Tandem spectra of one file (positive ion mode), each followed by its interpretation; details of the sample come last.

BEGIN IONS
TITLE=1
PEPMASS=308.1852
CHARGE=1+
308.1863 100 precursor
290.1754 11 C17H24NO3+ loss of H2O
290.1470 2
280.1913 3 C16H26NO3+ loss of CO
263.1642 5 C16H23O3+ loss of CH3NO
262.1807 6 C16H24NO2+ loss of CH2O2
262.1542 2
252.1484 2
252.1230 33 C13H18NO4+ loss of C4H8
234.1123 13 C13H16NO3+ loss of C4H10O
224.1284 14 C12H18NO3+ loss of C5H8O
222.1134 3 C12H16NO3+ loss of C5H10O
206.1175 15 C12H16NO2+
179.1069 2 C11H15O2+
178.0499 2 C9H8NO3+
168.0655 11 C8H10NO3+
166.0503 4 C8H8NO3+
150.0550 8 C8H8NO2+
138.0914 6 C8H12NO+
127.0756 26 C7H11O2+
124.0842 2
123.0809 6
109.0651 5 C7H9O+
107.0859 3 C8H11+
95.0858 2 C7H11+
93.0706 2 C7H9+
85.0655 6 C5H9O+
81.0705 4 C6H9+
END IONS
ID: C17H26NO4+; most likely C17H25NO4 as [M+H]+. No structure assigned. RT 8.7 min.

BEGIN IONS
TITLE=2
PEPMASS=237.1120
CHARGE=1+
237.1129 55 precursor
220.0107 27
219.1375 82
219.1018 59 C13H15O3+ loss of H2O
191.1429 70
191.1067 57 C12H15O2+ loss of CH2O2
181.0855 22 C10H13O3+ loss of C3H4O
179.1067 61 C11H15O2+ loss of C2H2O2
177.1273 39
177.0909 100 C11H13O2+ loss of C2H4O2
167.1433 29
163.1480 43
163.1117 23 C11H15O+ loss of C2H2O3
159.1169 63 C12H15+ loss of CH2O4
137.0962 88
135.1169 29 C10H15+
135.0804 28
123.0807 62
121.1014 48
119.0858 36 C9H11+
111.0808 22 C7H11O+
109.1015 30 C8H13+
107.0858 38 C8H11+
101.0237 22 C4H5O3+
97.0652 24 C6H9O+
95.0860 30 C7H11+
93.0704 25 C7H9+
81.0705 21 C6H9+
END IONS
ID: The ion is C13H17O4+. RT 8.8 min.

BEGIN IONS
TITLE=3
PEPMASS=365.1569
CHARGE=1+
365.1571 100 precursor
347.2598 6
347.2206 3
347.1474 21 C17H24NaO6+ loss of H2O
319.1433 6
309.0933 4
305.1728 8
303.1584 7 C16H24NaO4+ loss of CH2O3
301.1311 5
262.2140 3
262.1414 3
251.1253 4 C12H20NaO4+
248.9773 4
219.1364 5 C12H20NaO2+
193.0842 4 C9H14NaO3+
167.0685 3 C7H12NaO3+
159.1171 4 C12H15+
137.0962 3
123.0807 10
122.0731 4 C8H10O+•
119.0856 3 C9H11+
115.0755 3 C6H11O2+
109.1013 4 C8H13+
109.0651 4 C7H9O+
107.0862 3 C8H11+
97.0653 4 C6H9O+
95.0859 4 C7H11+
81.0705 3 C6H9+
END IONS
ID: C17H26NaO7+; most likely C17H26O7 as [M+Na]+. No structure assigned. RT 8.7 min.

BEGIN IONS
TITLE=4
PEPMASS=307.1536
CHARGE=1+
307.1526 100 precursor
289.1796 25
289.1433 22 C17H21O4+ loss of H2O
279.1586 37
263.1642 65 C16H23O3+ loss of CO2
261.1486 55 C16H21O3+ loss of CH2O2
223.0963 86 C12H15O4+ loss of C5H8O
209.9848 26
207.1015 36 C12H15O3+
205.0863 35 C12H13O3+
195.1018 16 C11H15O3+
191.1068 21 C12H15O2+
186.9692 21
179.1067 37 C11H15O2+
177.0913 17 C11H13O2+
161.0964 17 C11H13O+
137.0961 25
135.0802 20
133.1015 18
123.0807 40
121.1018 22
119.0856 21 C9H11+
109.1014 21 C8H13+
109.0650 25 C7H9O+
107.0861 21 C8H11+
95.0859 19 C7H11+
85.0289 17 C4H5O2+
83.0497 44 C5H7O+
END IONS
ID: The ion is C17H23O5+. RT 8.7 min.
Candidates for C17H22O5 [M+H]+, with the chance of each: CC(C)(C)C1C2OC(=O)C1C1(C)CC3OC34C(=O)OC2C14C 8%; Tenulin, CC1CC2OC(=O)C3(C)C2C(OC3(C)O)C2(C)C(=O)C=CC12 7%; not listed 85%

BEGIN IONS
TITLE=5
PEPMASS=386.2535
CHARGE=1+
351.2175 6 C20H31O5+ loss of H2O + NH3
221.1178 3
207.1017 3
181.0864 3
169.0861 2
165.0914 3
155.1067 65 C9H15O2+
153.0909 3
149.0963 2
141.0916 3
139.0753 3
137.0962 11
135.0805 3
127.0755 2
125.0965 3
123.0809 10
121.1019 4
111.0808 5 C7H11O+
109.1016 59 C8H13+
109.0651 5 C7H9O+
107.0861 4
99.0811 3
99.0447 3
97.0653 100 C6H9O+
95.0861 47 C7H11+
93.0705 4
85.0290 3
81.0706 3
END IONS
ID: C20H36NO6+; most likely C20H32O6 as [M+NH4]+. No structure assigned. RT 8.9 min.

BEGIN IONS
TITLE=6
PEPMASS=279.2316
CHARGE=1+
279.2322 44 precursor
261.1848 20
261.1488 38
223.1328 17
223.0575 87
219.1387 27
219.0569 72
205.0859 17
195.1021 18
177.0911 33
163.0750 25
149.1320 23 C11H17+
149.0960 19 C10H13O+
149.0234 19
135.1166 23 C10H15+
133.1012 27
125.0963 18 C8H13O+
123.1172 24 C9H15+
123.0805 100
121.1013 39
119.0857 21 C9H11+
109.1015 56 C8H13+
109.0653 19 C7H9O+
107.0860 28 C8H11+
95.0860 57 C7H11+
95.0495 21 C6H7O+
93.0704 23 C7H9+
81.0704 43 C6H9+
END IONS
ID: The ion is C18H31O2+. RT 8.8 min.

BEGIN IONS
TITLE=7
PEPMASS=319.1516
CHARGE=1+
319.1516 100 precursor
275.1617 11 C15H24NaO3+ loss of CO2
273.0643 4
263.1470 9
263.0892 4 C12H16NaO5+ loss of C4H8
262.1445 2
261.1461 5 C14H22NaO3+ loss of C2H2O2
255.0540 3
243.0211 3
234.0865 3 C11H15NaO4+•
202.9892 10
200.9917 2
161.0962 3 C11H13O+
159.1170 4 C12H15+
145.1006 2
137.0960 2
135.0802 2
125.0963 2 C8H13O+
123.0807 16
121.1014 4
119.0859 3 C9H11+
109.1018 3 C8H13+
107.0859 4 C8H11+
101.0604 2 C5H9O2+
97.0654 2 C6H9O+
95.0860 4 C7H11+
93.0705 2 C7H9+
81.0705 3 C6H9+
END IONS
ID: C16H24NaO5+; most likely C16H24O5 as [M+Na]+. No structure assigned. RT 9.0 min.

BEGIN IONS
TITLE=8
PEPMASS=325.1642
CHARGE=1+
307.1902 11
267.1588 34 C15H23O4+ loss of C2H2O2
241.1069 52 C12H17O5+ loss of C5H8O
223.0963 100 C12H15O4+
205.0858 16 C12H13O3+
195.1017 13 C11H15O3+
185.1324 13 C14H17+
177.0909 25 C11H13O2+
171.1020 17 C9H15O3+
169.0858 45 C9H13O3+
163.1117 25 C11H15O+
153.0913 14 C9H13O2+
149.0963 23 C10H13O+
141.0912 15 C8H13O2+
139.1119 19 C9H15O+
135.0804 14
127.0755 11 C7H11O2+
123.0806 80
121.1013 66
111.0808 14 C7H11O+
109.1016 20 C8H13+
109.0652 35 C7H9O+
107.0859 16 C8H11+
97.0653 20 C6H9O+
95.0861 16 C7H11+
95.0164 17
93.0703 12 C7H9+
81.0705 17 C6H9+
END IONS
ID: The ion is C17H25O6+. RT 8.9 min.

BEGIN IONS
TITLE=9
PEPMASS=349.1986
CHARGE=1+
349.1991 100 precursor
331.2252 1
331.1889 3 C18H28NaO4+ loss of H2O
331.1533 1
293.0996 6
291.1570 8 C15H24NaO4+ loss of C3H6O
289.1440 2
275.0901 2
273.1464 2 C15H22NaO3+ loss of C3H8O2
261.1823 2 C15H26NaO2+ loss of C3H4O3
222.0508 1 C9H11NaO5+•
195.1009 1
193.0843 1 C9H14NaO3+
163.0741 1 C8H12NaO2+
153.0911 1 C9H13O2+
153.0160 10 C5H6NaO4+
137.0960 1
135.0804 1
123.0805 4
121.1016 2
119.0860 2 C9H11+
111.0812 1 C7H11O+
109.1017 2 C8H13+
109.0654 2 C7H9O+
107.0860 2 C8H11+
97.0653 3 C6H9O+
95.0860 2 C7H11+
81.0705 1 C6H9+
END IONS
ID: C18H30NaO5+; most likely C18H30O5 as [M+Na]+. No structure assigned. RT 8.9 min.

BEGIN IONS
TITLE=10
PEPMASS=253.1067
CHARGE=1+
235.1693 12
235.1328 16
235.0962 14 C13H15O4+ loss of H2O
217.1587 13
207.1016 100 C12H15O3+ loss of CH2O2
193.1588 13
179.1430 13
179.1068 9 C11H15O2+ loss of C2H2O3
177.1273 12
175.1481 10
167.1066 7 C10H15O2+ loss of C3H2O3
159.1169 10
155.1066 8 C9H15O2+ loss of C4H2O3
149.1325 10
137.0961 14
133.1012 8
125.0963 13 C8H13O+
123.1170 7 C9H15+
123.0806 10
121.1014 13
119.0857 10 C9H11+
111.0807 9 C7H11O+
109.1015 17 C8H13+
109.0651 7 C7H9O+
107.0859 13 C8H11+
95.0860 10 C7H11+
83.0862 7 C6H11+
81.0705 7 C6H9+
END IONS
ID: C13H17O5+; most likely C13H16O5 as [M+H]+. No structure assigned. RT 8.7 min.

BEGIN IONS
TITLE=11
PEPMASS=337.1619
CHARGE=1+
337.1618 100 precursor
319.1861 4
319.1517 63 C16H24NaO5+ loss of H2O
301.2158 4
281.0986 13
277.1774 6
237.1099 10 C11H18NaO4+
221.1540 4 C14H21O2+
221.1148 4 C11H18NaO3+
219.1365 5 C12H20NaO2+
181.0672 4
179.1062 5
177.0898 5 C9H14NaO2+
163.1114 4 C11H15O+
159.1171 4 C12H15+
139.0755 4 C8H11O2+
137.0960 7
123.0807 17
123.0421 5 C5H8NaO2+
121.1015 5
109.1014 9 C8H13+
109.0653 5 C7H9O+
107.0857 7 C8H11+
105.0704 4 C8H9+
97.0654 10 C6H9O+
95.0861 10 C7H11+
93.0706 4 C7H9+
81.0704 4 C6H9+
END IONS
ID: C16H26NaO6+; most likely C16H26O6 as [M+Na]+. No structure assigned. RT 8.8 min.

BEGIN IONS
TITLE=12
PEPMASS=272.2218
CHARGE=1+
255.1592 11
254.2114 100 C15H28NO2+ loss of H2O
237.1852 3
236.2007 9 C15H26NO+ loss of 2 H2O
226.2168 4
218.1908 3
209.1900 4 C14H25O+ loss of CH5NO2
208.2060 20 C14H26N+ loss of CH2O2 + H2O
195.1380 18 C12H19O2+ loss of C3H11NO
191.1793 8 C14H23+ loss of CH7NO3
166.1590 4
152.1433 7 C10H18N+
149.1324 4
138.1278 5 C9H16N+
135.1169 8 C10H15+
124.1123 3
123.1171 3
121.1014 8
111.1171 2
109.1016 12 C8H13+
107.0860 4 C8H11+
97.1018 4 C7H13+
97.0654 2
95.0860 14 C7H11+
93.0704 4
85.1018 3
83.0862 6 C6H11+
81.0705 8 C6H9+
END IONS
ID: C15H30NO3+; most likely C15H29NO3 as [M+H]+. No structure assigned. RT 8.7 min.
Candidates for C15H29NO3 [M+H]+, with the chance of each: 15-amino-15-oxopentadecanoic acid, NC(=O)CCCCCCCCCCCCCC(=O)O (in silico) 16%; not listed 84%

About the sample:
Instrument: Q Exactive
Study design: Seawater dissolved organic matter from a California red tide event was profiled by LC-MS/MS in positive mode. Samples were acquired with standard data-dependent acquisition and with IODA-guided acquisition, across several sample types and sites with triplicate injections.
Run details: method: IODA acquisition, positive mode; run type: blank
Study: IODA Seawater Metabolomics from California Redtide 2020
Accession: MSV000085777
